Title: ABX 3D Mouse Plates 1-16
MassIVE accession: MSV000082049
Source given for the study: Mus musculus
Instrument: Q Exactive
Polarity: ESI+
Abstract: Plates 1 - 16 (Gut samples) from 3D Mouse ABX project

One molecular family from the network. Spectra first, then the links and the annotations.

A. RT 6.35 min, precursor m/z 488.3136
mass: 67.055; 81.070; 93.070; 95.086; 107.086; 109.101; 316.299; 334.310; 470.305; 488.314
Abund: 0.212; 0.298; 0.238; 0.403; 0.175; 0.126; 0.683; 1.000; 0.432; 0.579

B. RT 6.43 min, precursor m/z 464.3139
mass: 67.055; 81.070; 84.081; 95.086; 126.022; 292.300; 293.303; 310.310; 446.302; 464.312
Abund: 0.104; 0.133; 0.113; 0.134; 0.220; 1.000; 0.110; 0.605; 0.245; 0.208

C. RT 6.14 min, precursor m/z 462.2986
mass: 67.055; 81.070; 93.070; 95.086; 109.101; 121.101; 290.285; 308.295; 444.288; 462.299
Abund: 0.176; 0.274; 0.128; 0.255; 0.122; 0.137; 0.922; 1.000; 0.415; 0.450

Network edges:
B vs C: delta m/z 2.015, +H2
A vs C: delta m/z 26.015, +C2H2

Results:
B: The precursor loses H2O (water) to 446.302. Tentative: LPE O-18:2 (C23H46NO6P, [M+H]+). Double-bond position and branching are not determined.
C: The ion is C23H45NO6P+. Likely class: Glycerophospholipids.
A: Main product ions: 470.305 C25H45NO5P+, 334.310 C22H40NO+, 316.299 C22H38N+. Likely formula C25H46NO6P ([M+H]+, ion C25H47NO6P+). (p = 0.86)
